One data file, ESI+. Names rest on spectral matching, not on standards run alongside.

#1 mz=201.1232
60.045:25[C2H6NO+] 69.070:5[C5H9+] 86.097:100[C5H12N+] 87.055:20[C3H7N2O+] 87.100:5 105.066:5[C3H9N2O2+ loss of C6H8O] 128.107:23[C7H14NO+ loss of C2H3NO2] 155.975:5 173.129:51[C8H17N2O2+ loss of CO] 177.956:3
ID: Composition C9H17N2O3+; not identified further. Confidence 1.00. Retention 2.6 min.

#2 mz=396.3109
50.913:1 53.950:1 58.066:8[C3H8N+] 70.065:3[C4H8N+] 72.081:2[C4H10N+] 73.084:1 84.081:2 86.091:1 86.096:4[C5H12N+] 91.054:43[C7H7+] 110.071:2 120.081:7[C8H10N+] 240.293:2 266.170:2 270.244:2 286.237:3[C16H32NO3+] 304.249:12[C16H34NO4+ loss of C7H8] 347.409:2 396.311:100[C23H42NO4+ precursor]
ID: Best ion formula, uncertain: C23H42NO4+. Confidence 0.79. Retention 2.7 min.

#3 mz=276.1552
60.045:49[C2H6NO+] 73.971:3 84.081:14[C5H10N+] 86.097:100[C5H12N+] 115.076:4[C6H11O2+] 117.066:32[C4H9N2O2+] 129.102:5[C6H13N2O+] 132.102:62[C6H14NO2+] 136.075:5[C8H10NO+] 138.055:7[C7H8NO2+] 143.118:27[C7H15N2O+] 145.061:31[C5H9N2O3+] 189.123:38[C8H17N2O3+ loss of C3H5NO2] 197.891:8 246.953:4 253.881:20 259.729:4
ID: Likely formula C11H21N3O5 ([M+H]+, ion C11H22N3O5+). Confidence 1.00. Retention 0.7 min.
Ranked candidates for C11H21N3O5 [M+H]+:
Ser-Gly-Leu, CC(C)CC(NC(=O)CNC(=O)C(N)CO)C(=O)O, p=0.18
Ser-Gly-Ile, CCC(C)C(NC(=O)CNC(=O)C(N)CO)C(=O)O, p=0.05
other, p=0.77

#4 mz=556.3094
70.065:49[C4H8N+] 72.081:24[C4H10N+] 74.061:5[C3H8NO+] 74.883:5 78.874:5 86.096:20[C5H12N+] 200.139:40[C9H18N3O2+] 228.113:5[C13H14N3O+] 228.134:38[C10H18N3O3+] 230.114:100 262.328:6 308.072:5 371.304:7 371.830:6
ID: Likely formula C24H41N7O8 ([M+H]+, ion C24H42N7O8+). Confidence 0.93. Retention 2.2 min.
Ranked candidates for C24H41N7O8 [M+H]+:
CCC(C)C(NC(=O)C(N)CC(N)=O)C(=O)NC(C(=O)N1CCCC1C(=O)NC(CC(N)=O)C(=O)O)C(C)C (in silico), p=0.12
CC(C)CC(NC(=O)C(N)CC(N)=O)C(=O)NC(C(=O)N1CCCC1C(=O)NC(CC(N)=O)C(=O)O)C(C)C (in silico), p=0.03
other, p=0.85

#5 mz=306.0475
72.081:22 73.084:4 74.985:3 83.061:3[C4H7N2+] 84.081:4 86.096:8 119.969:4 154.885:3 189.075:9 223.964:4 258.045:15[C11H8N5OS+ loss of CH4S] 263.042:6[C11H11N4S2+ loss of HNCO] 287.749:4 291.024:16[C11H9N5OS2+•] 306.048:100[C12H12N5OS2+ precursor]
ID: C12H12N5OS2+ fits the precursor and fragments; [M+H]+ of C12H11N5OS2. Structure not assigned. Retention 2.3 min.

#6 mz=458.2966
50.923:4 66.996:4 70.065:25[C4H8N+] 72.081:100[C4H10N+] 84.045:5[C4H6NO+] 86.097:42[C5H12N+] 113.129:4 117.102:25[C5H13N2O+] 120.025:4 129.102:6[C6H13N2O+] 182.130:5[C9H16N3O+] 211.108:9[C10H15N2O3+] 215.140:7 228.135:57[C10H18N3O3+] 327.202:9[C15H27N4O4+] 367.380:4
ID: Likely formula C21H39N5O6 ([M+H]+, ion C21H40N5O6+). Confidence 0.97. Retention 2.7 min.
Ranked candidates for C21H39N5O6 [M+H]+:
CC(C)CC(NC(=O)C(NC(=O)C(CCC(N)=O)NC(=O)C(N)C(C)C)C(C)C)C(=O)O (in silico), p=0.07
CCC(C)C(NC(=O)C(NC(=O)C(CCC(N)=O)NC(=O)C(N)C(C)C)C(C)C)C(=O)O (in silico), p=0.03
other, p=0.90

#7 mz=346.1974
69.070:6[C5H9+] 70.066:7[C4H8N+] 72.081:100[C4H10N+] 73.084:4 86.097:81[C5H12N+] 87.055:4 102.044:4 127.086:5[C6H11N2O+] 142.086:7[C7H12NO2+] 169.098:6[C8H13N2O2+] 187.108:60[C8H15N2O3+] 212.092:7[C10H14NO4+] 214.118:16[C9H16N3O3+] 215.104:6[C9H15N2O4+] 229.118:18[C10H17N2O4+] 233.114:14[C9H17N2O5+] 244.819:4 246.143:5 282.180:6[C14H24N3O3+ loss of CH2O2 + H2O]
ID: Likely formula C15H27N3O6 ([M+H]+, ion C15H28N3O6+). Confidence 0.93. Retention 2.2 min.
Ranked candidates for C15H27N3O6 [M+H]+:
Ile-Asp-Val, CCC(C)C(N)C(=O)NC(CC(=O)O)C(=O)NC(C(=O)O)C(C)C, p=0.48
Leu-Asp-Val, CC(C)CC(N)C(=O)NC(CC(=O)O)C(=O)NC(C(=O)O)C(C)C, p=0.17
other, p=0.35

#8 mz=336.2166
58.066:12[C3H8N+] 70.065:5[C4H8N+] 84.081:1 86.097:6[C5H12N+] 91.054:61[C7H7+] 92.058:2 244.154:24[C12H22NO4+ loss of C7H8] 245.159:1 292.109:2 336.217:100[C19H30NO4+ precursor]
ID: Best ion formula, uncertain: C19H30NO4+. Confidence 0.74. Retention 2.5 min.

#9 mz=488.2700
52.074:5 59.007:4 70.065:13[C4H8N+] 72.081:10[C4H10N+] 73.007:5 84.045:6[C4H6NO+] 86.097:100[C5H12N+] 114.113:6 141.125:8 163.975:5 173.056:12[C6H9N2O4+] 216.098:8[C8H14N3O4+] 226.080:6 244.093:36[C9H14N3O5+]
ID: Composition C21H38N5O8+; not identified further. Confidence 0.92. Retention 2.7 min.

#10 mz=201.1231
53.907:5 56.050:8[C3H6N+] 60.045:8[C2H6NO+] 72.081:61[C4H10N+] 74.060:38[C3H8NO+] 86.097:59[C5H12N+] 87.055:8[C3H7N2O+] 101.071:39[C4H9N2O+] 110.096:7[C7H12N+ loss of C2H5NO3] 128.107:46[C7H14NO+ loss of C2H3NO2] 129.102:9[C6H13N2O+ loss of C3H4O2] 155.975:31 173.129:100[C8H17N2O2+ loss of CO] 177.957:29 201.124:7[C9H17N2O3+ precursor]
ID: Composition C9H17N2O3+; not identified further. Confidence 1.00. Retention 2.1 min.
Ranked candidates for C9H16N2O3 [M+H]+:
3-[(1R)-1-hydroxyethyl]-6-propan-2-ylpiperazine-2,5-dione, CC(C)C1NC(=O)C(C(C)O)NC1=O, p=0.18
other, p=0.82

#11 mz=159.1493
55.935:3 56.943:2 57.034:3 57.070:2 70.065:2 72.937:12 85.065:4[C5H9O+ loss of C3H10N2] 90.948:7 100.076:4 113.964:19 114.091:3 117.959:4 128.951:3 131.974:7 142.123:100[C8H16NO+ loss of NH3] 143.126:5 159.149:3[C8H19N2O+ precursor]
ID: Likely formula C8H18N2O ([M+H]+, ion C8H19N2O+). Confidence 0.96. Retention 0.5 min.
Ranked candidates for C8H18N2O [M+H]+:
N-(3-aminopropyl)pentanamide, CCCCC(=O)NCCCN (in silico), p=0.05
putrescine-C4:0, CCCC(=O)NCCCCN, p=0.05
5-amino-N-propylpentanamide, CCCNC(=O)CCCCN, p=0.03
other, p=0.87

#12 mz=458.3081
70.065:46[C4H8N+] 72.081:39[C4H10N+] 72.881:6 84.081:27[C5H10N+] 86.097:78[C5H12N+] 116.071:8[C5H10NO2+] 129.102:33[C6H13N2O+] 142.098:10[C6H12N3O+] 143.118:7[C7H15N2O+] 147.113:14[C6H15N2O2+] 157.133:29[C8H17N2O+] 158.093:12[C6H12N3O2+] 175.119:49[C6H15N4O2+] 185.129:14[C9H17N2O2+] 185.165:8[C10H21N2O+] 213.162:9 246.182:6[C11H24N3O3+] 247.743:6 257.160:7[C11H21N4O3+] 458.308:100[C20H40N7O5+ precursor]
ID: Likely formula C20H39N7O5 ([M+H]+, ion C20H40N7O5+). Confidence 0.92. Retention 0.5 min.

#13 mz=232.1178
50.900:6 58.066:10[C3H8N+] 69.034:46[C4H5O+] 70.065:9[C4H8N+] 72.081:31[C4H10N+] 81.070:8[C6H9+] 83.049:38[C5H7O+] 84.044:8[C4H6NO+] 86.060:61[C4H8NO+] 86.097:10[C5H12N+] 87.068:7 88.076:52[C4H10NO+] 104.071:34[C4H10NO2+] 106.923:6 111.044:30[C6H7O2+] 119.086:7[C9H11+] 128.070:30[C6H10NO2+] 129.055:13[C6H9O3+] 158.928:11 172.096:11[C8H14NO3+ loss of C2H4O2] 232.118:100[C10H18NO5+ precursor]
ID: Composition C10H18NO5+; not identified further. Confidence 0.99. Retention 2.7 min.

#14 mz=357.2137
70.065:100[C4H8N+] 72.081:6[C4H10N+] 84.081:23[C5H10N+] 86.097:13[C5H12N+] 115.087:6[C5H11N2O+] 127.025:3 129.102:30[C6H13N2O+] 130.050:3 141.102:40[C7H13N2O+] 143.082:4[C6H11N2O2+] 147.077:12[C5H11N2O3+] 156.077:3 169.097:50[C8H13N2O2+] 183.150:4 189.124:6[C8H17N2O3+] 240.135:21 244.130:25[C10H18N3O4+] 306.352:3 357.214:11[C16H29N4O5+ precursor]
ID: Likely formula C16H28N4O5 ([M+H]+, ion C16H29N4O5+). Confidence 0.99. Retention 0.6 min.
Ranked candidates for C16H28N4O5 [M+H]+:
CC(NC(=O)C(C)NC(=O)C1CCCN1)C(=O)NC(C(=O)O)C(C)C (in silico), p=0.22
other, p=0.78

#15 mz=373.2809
70.066:9[C4H8N+] 72.081:6[C4H10N+] 84.081:27[C5H10N+] 86.097:100[C5H12N+] 87.100:2 129.102:32[C6H13N2O+] 130.086:33[C6H12NO2+] 147.113:68[C6H15N2O2+] 199.181:40[C11H23N2O+] 227.175:7[C12H23N2O2+] 260.197:12[C12H26N3O3+] 373.284:30[C18H37N4O4+ precursor]
ID: Level 2: isoleucylisoleucyllysine | C18H36N4O4 | [M+H]+ | NC(C(=O)NC(C(=O)NC(CCCCN)C(=O)O)C(C)CC)C(C)CC Regioisomers cannot be ruled out by MS2. Retention 0.4 min.

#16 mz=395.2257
52.933:5 58.066:7[C3H8N+] 70.065:11[C4H8N+] 72.081:14[C4H10N+] 79.964:5 86.097:35[C5H12N+] 91.054:27[C7H7+] 120.081:12[C8H10N+] 169.059:43[C5H10N2NaO3+] 231.758:7 282.143:100[C11H21N3NaO4+] 283.144:6 388.060:7 395.227:98[C17H32N4NaO5+ precursor]
ID: Likely formula C17H32N4O5 ([M+Na]+, ion C17H32N4NaO5+). Confidence 0.95. Retention 2.7 min.

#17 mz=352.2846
58.066:12[C3H8N+] 84.081:3[C5H10N+] 86.097:8[C5H12N+] 91.054:38[C7H7+] 91.911:2 120.081:4[C8H10N+] 216.794:2 218.119:3 226.217:3[C14H28NO+] 241.155:3 242.211:3[C14H28NO2+] 244.096:4 244.227:4[C14H30NO2+] 260.222:8[C14H30NO3+ loss of C7H8] 262.104:5 284.032:2 339.239:2 352.285:100[C21H38NO3+ precursor]
ID: Composition C21H38NO3+; not identified further. Confidence 0.99. Retention 2.8 min.

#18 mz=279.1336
70.065:18[C4H8N+ pyrrolinium (proline/pyrrolidine immonium)] 84.081:6[C5H10N+] 86.097:7[C5H12N+] 91.054:6[C7H7+ benzyl/tropylium] 114.055:2[C5H8NO2+ from *N1CCCC1C(=O)O] 116.071:100[C5H10NO2+ from *N1CCCC1C(=O)O] 119.049:6[C8H7O+] 136.076:100[C8H10NO+ tyrosine immonium] 137.080:2 147.044:2[C9H7O2+] 262.108:5[C14H16NO4+ loss of NH3] 279.134:16[C14H19N2O4+ precursor]
ID: [M+H]+, C14H18N2O4, NC(Cc1ccc(O)cc1)C(=O)N1CCCC1C(=O)O, tyrosyl-proline [level 2]. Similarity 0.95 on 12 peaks. Retention 0.6 min.

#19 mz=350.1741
52.924:6 67.975:6 70.065:12[C4H8N+] 74.035:7 84.081:12[C5H10N+] 86.096:52[C5H12N+] 87.056:7[C3H7N2O+] 91.911:8 124.931:6 150.059:11[C5H12NO2S+] 169.211:8 173.129:100[C8H17N2O2+] 201.123:9[C9H17N2O3+] 254.160:7
ID: Likely formula C14H27N3O5S ([M+H]+, ion C14H28N3O5S+). Likely class: Carboxylic acids and derivatives. Confidence 0.96. Retention 2.0 min.
Ranked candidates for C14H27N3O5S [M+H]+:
Ser-Ile-Met, CCC(C)C(NC(=O)C(N)CO)C(=O)NC(CCSC)C(=O)O, p=0.11
Ser-Leu-Met, CSCCC(NC(=O)C(CC(C)C)NC(=O)C(N)CO)C(=O)O, p=0.06
other, p=0.83

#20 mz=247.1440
55.055:1[C4H7+] 70.066:2[C4H8N+] 83.050:1[C5H7O+] 92.004:1 100.076:1[C5H10NO+] 101.060:2[C5H9O2+] 103.897:1 108.099:1 120.081:2[C8H10N+] 124.087:1 130.065:10[C9H8N+] 147.092:12[C9H11N2+] 152.986:1 207.057:1 224.925:1 247.144:100[C14H19N2O2+ precursor]
ID: Composition C14H19N2O2+; not identified further. Confidence 0.99. Retention 2.4 min.

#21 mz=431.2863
56.050:3 70.066:8[C4H8N+] 72.081:31[C4H10N+] 84.081:4[C5H10N+] 86.097:100[C5H12N+] 141.066:5[C6H9N2O2+] 173.129:19[C8H17N2O2+] 187.071:6[C7H11N2O4+] 201.123:15[C9H17N2O3+] 231.171:7[C11H23N2O3+] 300.157:4 403.938:4
ID: Likely formula C20H38N4O6 ([M+H]+, ion C20H39N4O6+). Confidence 0.97. Retention 2.8 min.

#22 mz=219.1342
57.070:3 59.050:3 60.045:63[C2H6NO+] 69.070:4 70.029:2 72.045:9[C3H6NO+] 73.029:2 85.065:7[C5H9O+] 86.097:49[C5H12N+] 87.055:4[C3H7N2O+] 87.081:2 90.055:100[C3H8NO2+] 95.049:5[C6H7O+] 98.024:8[C4H4NO2+] 103.075:8[C5H11O2+] 116.034:16[C4H6NO3+] 124.076:13[C7H10NO+ loss of C2H9NO3] 128.107:3 132.102:58[C6H14NO2+ loss of C3H5NO2] 142.086:7[C7H12NO2+ loss of C2H7NO2] 160.097:2 166.087:3 173.129:34[C8H17N2O2+ loss of CH2O2] 174.113:4 184.097:21[C9H14NO3+ loss of H2O + NH3] 201.123:4[C9H17N2O3+ loss of H2O] 202.107:32[C9H16NO4+ loss of NH3] 219.134:8[C9H19N2O4+ precursor]
ID: Likely formula C9H18N2O4 ([M+H]+, ion C9H19N2O4+). Confidence 0.95. Retention 0.5 min.
Ranked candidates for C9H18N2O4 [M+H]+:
Pantothenamide, CC(C)(CO)C(O)C(=O)NCCC(N)=O, p=0.47
CC(C)(CN)C(O)C(=O)NCCC(=O)O, p=0.04
other, p=0.49

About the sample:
Sample origin: Rattus norvegicus
Mass spectrometer: Q Exactive
Preparation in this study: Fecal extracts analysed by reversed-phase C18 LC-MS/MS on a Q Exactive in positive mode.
Material: feces
Setting: normal light-dark cycle
Treatment: control diet
Study: ONR Primary - Rat - fecal
MassIVE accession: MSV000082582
